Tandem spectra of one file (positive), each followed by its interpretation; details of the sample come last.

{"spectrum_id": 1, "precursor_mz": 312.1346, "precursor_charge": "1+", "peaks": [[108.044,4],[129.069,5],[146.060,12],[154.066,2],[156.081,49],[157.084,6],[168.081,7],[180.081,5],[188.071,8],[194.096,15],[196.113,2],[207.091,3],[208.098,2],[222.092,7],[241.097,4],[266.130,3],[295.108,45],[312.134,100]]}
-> The ion is C17H18N3O3+. Confidence 0.99. Retention time: 6.6 min.
Peak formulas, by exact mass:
- 108.044 C6H6NO+
- 129.069 C10H9+ (loss of C7H9N3O3)
- 146.060 C9H8NO+ (loss of C8H10N2O2)
- 154.066 C11H8N+ (loss of C6H10N2O3)
- 156.081 C11H10N+ (loss of C6H8N2O3)
- 168.081 C12H10N+ (loss of C5H8N2O3)
- 180.081 C13H10N+ (loss of C4H8N2O3)
- 188.071 C11H10NO2+ (loss of C6H8N2O)
- 194.096 C14H12N+ (loss of C3H6N2O3)
- 196.113 C14H14N+ (loss of C3H4N2O3)
- 207.091 C14H11N2+ (loss of C3H7NO3)
- 222.092 C15H12NO+ (loss of C2H6N2O2)
- 241.097 C14H13N2O2+ (loss of C3H5NO)
- 266.130 C16H16N3O+ (loss of CH2O2)
- 295.108 C17H15N2O3+ (loss of NH3)
- 312.134 C17H18N3O3+ precursor

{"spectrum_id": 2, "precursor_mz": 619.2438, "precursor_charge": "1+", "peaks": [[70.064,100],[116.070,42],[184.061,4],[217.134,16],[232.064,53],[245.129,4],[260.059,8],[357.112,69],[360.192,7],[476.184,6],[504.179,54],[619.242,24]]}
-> Ion C29H39N4O9S+, likely [M+H]+ of C29H38N4O9S; structure open. Likely class: Carboxylic acids and derivatives. Confidence 0.97. Retention time: 6.9 min.
Peak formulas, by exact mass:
- 70.064 C4H8N+
- 116.070 C5H10NO2+
- 217.134 C13H17N2O+
- 232.064 C9H14NO4S+
- 260.059 C10H14NO5S+
- 357.112 C15H21N2O6S+
- 360.192 C19H26N3O4+
- 476.184 C23H30N3O6S+ (loss of C6H9NO3)
- 504.179 C24H30N3O7S+ (loss of C5H9NO2)
- 619.242 C29H39N4O9S+ precursor

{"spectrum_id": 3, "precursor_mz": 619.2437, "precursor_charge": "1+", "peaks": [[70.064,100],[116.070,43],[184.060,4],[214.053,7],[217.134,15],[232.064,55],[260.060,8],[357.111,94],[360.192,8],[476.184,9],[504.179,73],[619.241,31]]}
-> Ion C29H39N4O9S+, likely [M+H]+ of C29H38N4O9S; structure open. Likely class: Carboxylic acids and derivatives. Confidence 0.97. Retention time: 6.9 min.
Peak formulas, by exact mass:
- 70.064 C4H8N+
- 116.070 C5H10NO2+
- 214.053 C9H12NO3S+
- 217.134 C13H17N2O+
- 232.064 C9H14NO4S+
- 357.111 C15H21N2O6S+
- 360.192 C19H26N3O4+
- 476.184 C23H30N3O6S+ (loss of C6H9NO3)
- 504.179 C24H30N3O7S+ (loss of C5H9NO2)
- 619.241 C29H39N4O9S+ precursor

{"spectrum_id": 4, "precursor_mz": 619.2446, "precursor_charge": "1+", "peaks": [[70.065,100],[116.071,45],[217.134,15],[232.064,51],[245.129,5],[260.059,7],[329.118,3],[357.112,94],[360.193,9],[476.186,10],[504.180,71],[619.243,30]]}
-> Ion C29H39N4O9S+, likely [M+H]+ of C29H38N4O9S; structure open. Likely class: Carboxylic acids and derivatives. Confidence 0.97. Retention time: 7.0 min.
Peak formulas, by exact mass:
- 70.065 C4H8N+
- 116.071 C5H10NO2+
- 217.134 C13H17N2O+
- 232.064 C9H14NO4S+
- 245.129 C14H17N2O2+
- 260.059 C10H14NO5S+
- 357.112 C15H21N2O6S+
- 360.193 C19H26N3O4+
- 504.180 C24H30N3O7S+ (loss of C5H9NO2)
- 619.243 C29H39N4O9S+ precursor

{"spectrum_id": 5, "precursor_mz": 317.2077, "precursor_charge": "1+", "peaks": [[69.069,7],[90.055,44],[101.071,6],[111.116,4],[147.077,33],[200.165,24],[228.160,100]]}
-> Ion C15H29N2O5+, likely [M+H]+ of C15H28N2O5; structure open. Likely class: Carboxylic acids and derivatives. Confidence 0.95. Retention time: 7.1 min.
Peak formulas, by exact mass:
- 69.069 C5H9+
- 90.055 C3H8NO2+
- 101.071 C4H9N2O+
- 147.077 C5H11N2O3+ (loss of C10H18O2)
- 200.165 C11H22NO2+ (loss of C4H7NO3)
- 228.160 C12H22NO3+ (loss of C3H7NO2)
Candidates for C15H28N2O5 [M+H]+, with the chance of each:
- CCCCCCCC(O)CC(=O)NCC(=O)NC(C)C(=O)O (in silico) 0.21
- other 0.79

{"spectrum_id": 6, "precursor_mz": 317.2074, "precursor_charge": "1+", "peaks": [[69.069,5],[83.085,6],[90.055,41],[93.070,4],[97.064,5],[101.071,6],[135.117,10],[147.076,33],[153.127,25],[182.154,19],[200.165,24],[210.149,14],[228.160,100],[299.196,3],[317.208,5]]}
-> Ion C15H29N2O5+, likely [M+H]+ of C15H28N2O5; structure open. Likely class: Carboxylic acids and derivatives. Confidence 1.00. Retention time: 7.3 min.
Peak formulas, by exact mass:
- 69.069 C5H9+
- 83.085 C6H11+
- 90.055 C3H8NO2+
- 93.070 C7H9+
- 97.064 C6H9O+
- 101.071 C4H9N2O+
- 135.117 C10H15+ (loss of C5H14N2O5)
- 147.076 C5H11N2O3+ (loss of C10H18O2)
- 153.127 C10H17O+ (loss of C5H12N2O4)
- 182.154 C11H20NO+ (loss of C4H9NO4)
- 200.165 C11H22NO2+ (loss of C4H7NO3)
- 210.149 C12H20NO2+ (loss of C3H9NO3)
- 228.160 C12H22NO3+ (loss of C3H7NO2)
- 317.208 C15H29N2O5+ precursor
Candidates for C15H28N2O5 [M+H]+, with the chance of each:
- CCCCCCCC(O)CC(=O)NCC(=O)NC(C)C(=O)O (in silico) 0.21
- other 0.79

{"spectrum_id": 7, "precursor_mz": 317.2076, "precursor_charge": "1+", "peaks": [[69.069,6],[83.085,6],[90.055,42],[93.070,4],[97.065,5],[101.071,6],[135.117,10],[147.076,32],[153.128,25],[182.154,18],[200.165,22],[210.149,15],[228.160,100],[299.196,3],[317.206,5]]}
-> Ion C15H29N2O5+, likely [M+H]+ of C15H28N2O5; structure open. Likely class: Carboxylic acids and derivatives. Confidence 1.00. Retention time: 7.3 min.
Peak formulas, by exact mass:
- 69.069 C5H9+
- 83.085 C6H11+
- 90.055 C3H8NO2+
- 97.065 C6H9O+
- 101.071 C4H9N2O+
- 135.117 C10H15+ (loss of C5H14N2O5)
- 147.076 C5H11N2O3+ (loss of C10H18O2)
- 153.128 C10H17O+ (loss of C5H12N2O4)
- 182.154 C11H20NO+ (loss of C4H9NO4)
- 200.165 C11H22NO2+ (loss of C4H7NO3)
- 210.149 C12H20NO2+ (loss of C3H9NO3)
- 228.160 C12H22NO3+ (loss of C3H7NO2)
- 317.206 C15H29N2O5+ precursor
Candidates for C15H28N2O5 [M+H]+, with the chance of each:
- CCCCCCCC(O)CC(=O)NCC(=O)NC(C)C(=O)O (in silico) 0.21
- other 0.79

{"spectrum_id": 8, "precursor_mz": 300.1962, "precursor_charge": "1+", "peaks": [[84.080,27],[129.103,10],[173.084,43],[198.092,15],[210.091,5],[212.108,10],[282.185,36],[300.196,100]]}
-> Ion C19H26NO2+, likely [M+H]+ of C19H25NO2; structure open. Likely class: Quinolines and derivatives. Confidence 0.95. Retention time: 7.3 min.
Peak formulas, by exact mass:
- 84.080 C5H10N+
- 173.084 C11H11NO+•
- 198.092 C13H12NO+ (loss of C6H14O)
- 212.108 C14H14NO+ (loss of C5H12O)
- 282.185 C19H24NO+ (loss of H2O)
- 300.196 C19H26NO2+ precursor
Candidates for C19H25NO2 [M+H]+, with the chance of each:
- 1-hydroxy-3-methyl-2-[(E)-non-2-enyl]quinolin-4-one, CCCCCCC=CCc1c(C)c(=O)c2ccccc2n1O 0.29
- 2-[(E)-1-hydroxynon-2-enyl]-3-methyl-1H-quinolin-4-one, CCCCCCC=CC(O)c1[nH]c2ccccc2c(=O)c1C 0.08
- other 0.63

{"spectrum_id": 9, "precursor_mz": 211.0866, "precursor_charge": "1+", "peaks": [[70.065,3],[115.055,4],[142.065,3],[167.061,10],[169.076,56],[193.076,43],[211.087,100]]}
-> 1-acetyl beta carboline, CC(=O)c1nccc2c1[nH]c1ccccc12; C13H10N2O, [M+H]+. No standard was run. Likely class: Harmala alkaloids. Confidence 0.92. Retention time: 7.6 min.
Peak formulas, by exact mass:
- 115.055 C9H7+ (loss of C4H4N2O)
- 142.065 C10H8N+ (loss of C3H3NO)
- 167.061 C11H7N2+ (loss of C2H4O)
- 169.076 C11H9N2+ (loss of C2H2O)
- 193.076 C13H9N2+ (loss of H2O)
- 211.087 C13H11N2O+ precursor
Candidates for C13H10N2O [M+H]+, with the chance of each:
- 1-acetyl beta carboline, CC(=O)c1nccc2c1[nH]c1ccccc12 0.92
- other 0.08

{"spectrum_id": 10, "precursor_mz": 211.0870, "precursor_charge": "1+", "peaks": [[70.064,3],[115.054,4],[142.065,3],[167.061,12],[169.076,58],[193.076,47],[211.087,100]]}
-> 1-acetyl beta carboline, CC(=O)c1nccc2c1[nH]c1ccccc12; C13H10N2O, [M+H]+. No standard was run. Likely class: Harmala alkaloids. Confidence 0.92. Retention time: 7.8 min.
Peak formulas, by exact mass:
- 115.054 C9H7+ (loss of C4H4N2O)
- 142.065 C10H8N+ (loss of C3H3NO)
- 167.061 C11H7N2+ (loss of C2H4O)
- 169.076 C11H9N2+ (loss of C2H2O)
- 193.076 C13H9N2+ (loss of H2O)
- 211.087 C13H11N2O+ precursor
Candidates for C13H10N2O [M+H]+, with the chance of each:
- 1-acetyl beta carboline, CC(=O)c1nccc2c1[nH]c1ccccc12 0.92
- other 0.08

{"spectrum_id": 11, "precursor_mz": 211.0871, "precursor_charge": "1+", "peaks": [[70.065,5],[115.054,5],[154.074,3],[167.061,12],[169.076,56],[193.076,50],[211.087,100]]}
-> 1-acetyl beta carboline, CC(=O)c1nccc2c1[nH]c1ccccc12; C13H10N2O, [M+H]+. No standard was run. Likely class: Harmala alkaloids. Confidence 0.92. Retention time: 7.8 min.
Peak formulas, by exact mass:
- 115.054 C9H7+ (loss of C4H4N2O)
- 167.061 C11H7N2+ (loss of C2H4O)
- 169.076 C11H9N2+ (loss of C2H2O)
- 193.076 C13H9N2+ (loss of H2O)
- 211.087 C13H11N2O+ precursor
Candidates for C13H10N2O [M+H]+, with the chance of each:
- 1-acetyl beta carboline, CC(=O)c1nccc2c1[nH]c1ccccc12 0.92
- other 0.08

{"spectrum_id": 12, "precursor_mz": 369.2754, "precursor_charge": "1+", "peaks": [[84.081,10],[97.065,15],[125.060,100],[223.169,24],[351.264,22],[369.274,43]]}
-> Ion C20H37N2O4+, likely [M+H]+ of C20H36N2O4; structure open. Confidence 0.76. Retention time: 8.5 min.
Peak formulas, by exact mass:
- 84.081 C5H10N+
- 97.065 C6H9O+
- 125.060 C7H9O2+
- 223.169 C14H23O2+ (loss of C6H14N2O2)
- 351.264 C20H35N2O3+ (loss of H2O)
- 369.274 C20H37N2O4+ precursor

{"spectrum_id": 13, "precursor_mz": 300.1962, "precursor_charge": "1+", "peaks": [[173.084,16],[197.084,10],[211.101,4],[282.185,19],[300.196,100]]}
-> The ion is C19H26NO2+. Confidence 1.00. Retention time: 8.8 min.
Peak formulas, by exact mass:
- 173.084 C11H11NO+•
- 197.084 C13H11NO+•
- 282.185 C19H24NO+ (loss of H2O)
- 300.196 C19H26NO2+ precursor
Candidates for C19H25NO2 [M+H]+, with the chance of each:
- nylidrin, CC(CCc1ccccc1)NC(C)C(O)c1ccc(O)cc1 0.14
- CC12CCC3C(C=CC4C(=N)C(=O)CCC43C)C1CCC2=O 0.05
- CC12CCC(O)C34C5C6CC7CC3C6(CC7=O)CC(C14)N5C2 0.03
- other 0.78

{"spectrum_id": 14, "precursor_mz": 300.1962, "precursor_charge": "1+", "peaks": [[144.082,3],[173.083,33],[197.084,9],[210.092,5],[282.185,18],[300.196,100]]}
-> The ion is C19H26NO2+. Confidence 1.00. Retention time: 8.8 min.
Peak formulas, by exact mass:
- 173.083 C11H11NO+•
- 197.084 C13H11NO+•
- 282.185 C19H24NO+ (loss of H2O)
- 300.196 C19H26NO2+ precursor
Candidates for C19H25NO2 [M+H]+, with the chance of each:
- nylidrin, CC(CCc1ccccc1)NC(C)C(O)c1ccc(O)cc1 0.14
- CC12CCC3C(C=CC4C(=N)C(=O)CCC43C)C1CCC2=O 0.05
- CC12CCC(O)C34C5C6CC7CC3C6(CC7=O)CC(C14)N5C2 0.03
- other 0.78

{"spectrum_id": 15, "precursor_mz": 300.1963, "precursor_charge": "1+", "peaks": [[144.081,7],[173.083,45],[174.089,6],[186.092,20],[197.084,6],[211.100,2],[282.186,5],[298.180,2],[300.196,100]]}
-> Ion C19H26NO2+, likely [M+H]+ of C19H25NO2; structure open. Likely class: Quinolines and derivatives. Confidence 0.99. Retention time: 9.1 min.
Peak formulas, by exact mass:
- 144.081 C10H10N+ (loss of C9H16O2)
- 173.083 C11H11NO+•
- 186.092 C12H12NO+ (loss of C7H14O)
- 197.084 C13H11NO+•
- 282.186 C19H24NO+ (loss of H2O)
- 300.196 C19H26NO2+ precursor
Candidates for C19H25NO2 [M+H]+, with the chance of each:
- 1-hydroxy-3-methyl-2-[(E)-non-2-enyl]quinolin-4-one, CCCCCCC=CCc1c(C)c(=O)c2ccccc2n1O 0.30
- 2-[(E)-1-hydroxynon-2-enyl]-3-methyl-1H-quinolin-4-one, CCCCCCC=CC(O)c1[nH]c2ccccc2c(=O)c1C 0.05
- CCCCCCC(=O)CCc1[nH]c2ccccc2c(=O)c1C (in silico) 0.03
- other 0.62

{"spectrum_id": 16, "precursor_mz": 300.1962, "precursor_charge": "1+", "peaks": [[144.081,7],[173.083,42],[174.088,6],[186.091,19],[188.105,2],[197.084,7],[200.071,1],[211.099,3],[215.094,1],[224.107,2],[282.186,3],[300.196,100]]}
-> Ion C19H26NO2+, likely [M+H]+ of C19H25NO2; structure open. Likely class: Quinolines and derivatives. Confidence 0.99. Retention time: 9.1 min.
Peak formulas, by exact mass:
- 144.081 C10H10N+ (loss of C9H16O2)
- 173.083 C11H11NO+•
- 186.091 C12H12NO+ (loss of C7H14O)
- 197.084 C13H11NO+•
- 300.196 C19H26NO2+ precursor
Candidates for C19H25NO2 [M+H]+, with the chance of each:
- 1-hydroxy-3-methyl-2-[(E)-non-2-enyl]quinolin-4-one, CCCCCCC=CCc1c(C)c(=O)c2ccccc2n1O 0.30
- 2-[(E)-1-hydroxynon-2-enyl]-3-methyl-1H-quinolin-4-one, CCCCCCC=CC(O)c1[nH]c2ccccc2c(=O)c1C 0.05
- CCCCCCC(=O)CCc1[nH]c2ccccc2c(=O)c1C (in silico) 0.03
- other 0.62

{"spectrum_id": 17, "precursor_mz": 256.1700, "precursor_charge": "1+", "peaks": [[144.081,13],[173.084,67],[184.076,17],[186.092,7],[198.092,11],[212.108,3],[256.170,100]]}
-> [M+H]+ of C17H21NO. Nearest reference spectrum 2-(2-Heptenyl)-3-methyl-4-quinolinol, CCCCC=CCc1[nH]c2ccccc2c(=O)c1C; the fit is partial, so an isomer is as likely. Class: Organoheterocyclic compounds > Quinolines and derivatives. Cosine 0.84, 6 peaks. Retention time: 9.2 min.
Peak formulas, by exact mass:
- 144.081 C10H10N+ (loss of C7H12O)
- 173.084 C11H11NO+•
- 184.076 C12H10NO+ (loss of C5H12)
- 186.092 C12H12NO+ (loss of C5H10)
- 198.092 C13H12NO+ (loss of C4H10)
- 212.108 C14H14NO+ (loss of C3H8)
- 256.170 C17H22NO+ precursor

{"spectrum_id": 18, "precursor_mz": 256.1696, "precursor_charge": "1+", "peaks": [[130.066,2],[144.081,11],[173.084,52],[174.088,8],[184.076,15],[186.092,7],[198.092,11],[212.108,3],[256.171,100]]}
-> The ion is C17H22NO+. Likely class: Quinolines and derivatives. Confidence 1.00. Retention time: 9.2 min.
Peak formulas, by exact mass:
- 144.081 C10H10N+ (loss of C7H12O)
- 173.084 C11H11NO+•
- 184.076 C12H10NO+ (loss of C5H12)
- 186.092 C12H12NO+ (loss of C5H10)
- 198.092 C13H12NO+ (loss of C4H10)
- 256.171 C17H22NO+ precursor

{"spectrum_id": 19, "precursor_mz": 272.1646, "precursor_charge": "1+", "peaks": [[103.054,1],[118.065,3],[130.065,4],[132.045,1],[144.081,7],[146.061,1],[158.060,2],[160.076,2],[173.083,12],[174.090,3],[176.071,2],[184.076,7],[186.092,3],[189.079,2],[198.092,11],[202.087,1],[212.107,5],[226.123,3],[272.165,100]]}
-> Tentative: HMHQ-N-oxide:db (C17H21NO2, [M+H]+), CCCCC=CCc1c(C)c(O)c2ccccc2[n+]1[O-], or a close isomer. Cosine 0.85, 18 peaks. Retention time: 9.2 min.
Peak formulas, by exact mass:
- 103.054 C8H7+ (loss of C9H15NO2)
- 118.065 C8H8N+ (loss of C9H14O2)
- 130.065 C9H8N+ (loss of C8H14O2)
- 132.045 C8H6NO+ (loss of C9H16O)
- 144.081 C10H10N+ (loss of C7H12O2)
- 146.061 C9H8NO+ (loss of C8H14O)
- 158.060 C10H8NO+ (loss of C7H14O)
- 160.076 C10H10NO+ (loss of C7H12O)
- 173.083 C11H11NO+•
- 176.071 C10H10NO2+ (loss of C7H12)
- 184.076 C12H10NO+ (loss of C5H12O)
- 186.092 C12H12NO+ (loss of C5H10O)
- 189.079 C11H11NO2+•
- 198.092 C13H12NO+ (loss of C4H10O)
- 202.087 C12H12NO2+ (loss of C5H10)
- 212.107 C14H14NO+ (loss of C3H8O)
- 226.123 C15H16NO+ (loss of C2H6O)
- 272.165 C17H22NO2+ precursor

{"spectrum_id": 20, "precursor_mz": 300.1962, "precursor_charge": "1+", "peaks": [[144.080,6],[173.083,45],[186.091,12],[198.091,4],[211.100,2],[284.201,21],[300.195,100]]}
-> Ion C19H26NO2+, likely [M+H]+ of C19H25NO2; structure open. Likely class: Quinolines and derivatives. Confidence 0.93. Retention time: 9.2 min.
Peak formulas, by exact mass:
- 144.080 C10H10N+ (loss of C9H16O2)
- 173.083 C11H11NO+•
- 186.091 C12H12NO+ (loss of C7H14O)
- 198.091 C13H12NO+ (loss of C6H14O)
- 300.195 C19H26NO2+ precursor
Candidates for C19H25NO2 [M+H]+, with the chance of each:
- 1-hydroxy-3-methyl-2-[(E)-non-2-enyl]quinolin-4-one, CCCCCCC=CCc1c(C)c(=O)c2ccccc2n1O 0.44
- 2-[(E)-1-hydroxynon-2-enyl]-3-methyl-1H-quinolin-4-one, CCCCCCC=CC(O)c1[nH]c2ccccc2c(=O)c1C 0.05
- other 0.51

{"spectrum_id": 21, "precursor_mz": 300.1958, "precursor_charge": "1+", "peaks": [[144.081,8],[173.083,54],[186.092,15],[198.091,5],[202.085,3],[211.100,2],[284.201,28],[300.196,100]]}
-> Ion C19H26NO2+, likely [M+H]+ of C19H25NO2; structure open. Likely class: Quinolines and derivatives. Confidence 0.93. Retention time: 9.3 min.
Peak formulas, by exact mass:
- 144.081 C10H10N+ (loss of C9H16O2)
- 173.083 C11H11NO+•
- 186.092 C12H12NO+ (loss of C7H14O)
- 198.091 C13H12NO+ (loss of C6H14O)
- 300.196 C19H26NO2+ precursor
Candidates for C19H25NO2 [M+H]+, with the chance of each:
- 1-hydroxy-3-methyl-2-[(E)-non-2-enyl]quinolin-4-one, CCCCCCC=CCc1c(C)c(=O)c2ccccc2n1O 0.44
- 2-[(E)-1-hydroxynon-2-enyl]-3-methyl-1H-quinolin-4-one, CCCCCCC=CC(O)c1[nH]c2ccccc2c(=O)c1C 0.05
- other 0.51

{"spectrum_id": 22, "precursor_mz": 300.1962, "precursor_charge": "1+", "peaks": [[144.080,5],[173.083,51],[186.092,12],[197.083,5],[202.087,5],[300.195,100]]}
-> Ion C19H26NO2+, likely [M+H]+ of C19H25NO2; structure open. Likely class: Quinolines and derivatives. Confidence 0.96. Retention time: 9.3 min.
Peak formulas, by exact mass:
- 144.080 C10H10N+ (loss of C9H16O2)
- 173.083 C11H11NO+•
- 186.092 C12H12NO+ (loss of C7H14O)
- 197.083 C13H11NO+•
- 202.087 C12H12NO2+ (loss of C7H14)
- 300.195 C19H26NO2+ precursor
Candidates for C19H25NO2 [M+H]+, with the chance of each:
- 1-hydroxy-3-methyl-2-[(E)-non-2-enyl]quinolin-4-one, CCCCCCC=CCc1c(C)c(=O)c2ccccc2n1O 0.30
- 2-[(E)-1-hydroxynon-2-enyl]-3-methyl-1H-quinolin-4-one, CCCCCCC=CC(O)c1[nH]c2ccccc2c(=O)c1C 0.05
- CCCCCCC(=O)CCc1[nH]c2ccccc2c(=O)c1C (in silico) 0.03
- other 0.62

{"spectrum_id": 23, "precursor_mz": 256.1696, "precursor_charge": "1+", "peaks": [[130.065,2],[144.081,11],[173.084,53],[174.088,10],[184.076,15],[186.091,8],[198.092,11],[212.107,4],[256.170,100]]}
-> Neutral formula C17H21NO ([M+H]+); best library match 2-(2-Heptenyl)-3-methyl-4-quinolinol, SMILES CCCCC=CCc1[nH]c2ccccc2c(=O)c1C. Belongs to Organoheterocyclic compounds / Quinolines and derivatives. Retention time: 9.4 min.
Peak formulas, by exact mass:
- 130.065 C9H8N+ (loss of C8H14O)
- 144.081 C10H10N+ (loss of C7H12O)
- 173.084 C11H11NO+•
- 184.076 C12H10NO+ (loss of C5H12)
- 186.091 C12H12NO+ (loss of C5H10)
- 198.092 C13H12NO+ (piece *C=CCc1[nH]c2ccccc2c(=O)c1C)
- 212.107 C14H14NO+ (loss of C3H8)
- 256.170 C17H22NO+ precursor

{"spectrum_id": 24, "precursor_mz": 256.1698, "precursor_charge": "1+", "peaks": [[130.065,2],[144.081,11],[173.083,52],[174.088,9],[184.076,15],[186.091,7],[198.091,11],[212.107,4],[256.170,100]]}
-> Level 2: 2-(2-Heptenyl)-3-methyl-4-quinolinol | C17H21NO | [M+H]+ | CCCCC=CCc1[nH]c2ccccc2c(=O)c1C. Belongs to Organoheterocyclic compounds / Quinolines and derivatives. Retention time: 9.5 min.
Peak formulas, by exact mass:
- 130.065 C9H8N+ (loss of C8H14O)
- 144.081 C10H10N+ (loss of C7H12O)
- 173.083 C11H11NO+•
- 184.076 C12H10NO+ (loss of C5H12)
- 186.091 C12H12NO+ (loss of C5H10)
- 198.091 C13H12NO+ (piece *C=CCc1[nH]c2ccccc2c(=O)c1C)
- 212.107 C14H14NO+ (loss of C3H8)
- 256.170 C17H22NO+ precursor

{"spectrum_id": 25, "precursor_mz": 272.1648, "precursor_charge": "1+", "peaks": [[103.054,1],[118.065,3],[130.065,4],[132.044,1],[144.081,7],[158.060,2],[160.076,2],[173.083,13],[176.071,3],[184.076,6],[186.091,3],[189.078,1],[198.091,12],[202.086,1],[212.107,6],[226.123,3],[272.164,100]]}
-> Tentative: HMHQ-N-oxide:db (C17H21NO2, [M+H]+), CCCCC=CCc1c(C)c(O)c2ccccc2[n+]1[O-], or a close isomer. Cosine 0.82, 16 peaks. Retention time: 9.5 min.
Peak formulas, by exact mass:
- 103.054 C8H7+ (loss of C9H15NO2)
- 118.065 C8H8N+ (loss of C9H14O2)
- 130.065 C9H8N+ (loss of C8H14O2)
- 132.044 C8H6NO+ (loss of C9H16O)
- 144.081 C10H10N+ (loss of C7H12O2)
- 158.060 C10H8NO+ (loss of C7H14O)
- 160.076 C10H10NO+ (loss of C7H12O)
- 173.083 C11H11NO+•
- 176.071 C10H10NO2+ (loss of C7H12)
- 184.076 C12H10NO+ (loss of C5H12O)
- 186.091 C12H12NO+ (loss of C5H10O)
- 198.091 C13H12NO+ (loss of C4H10O)
- 202.086 C12H12NO2+ (loss of C5H10)
- 212.107 C14H14NO+ (loss of C3H8O)
- 226.123 C15H16NO+ (loss of C2H6O)
- 272.164 C17H22NO2+ precursor

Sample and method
Sample origin: Burkholderia thailandensis
Instrument: impact II
Study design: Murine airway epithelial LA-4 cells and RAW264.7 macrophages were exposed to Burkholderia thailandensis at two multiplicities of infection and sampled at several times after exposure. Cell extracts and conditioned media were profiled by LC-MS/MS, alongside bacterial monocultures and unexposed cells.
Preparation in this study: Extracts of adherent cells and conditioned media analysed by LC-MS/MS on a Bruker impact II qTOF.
This injection: strain: E264; material: bacterial culture extract
Study: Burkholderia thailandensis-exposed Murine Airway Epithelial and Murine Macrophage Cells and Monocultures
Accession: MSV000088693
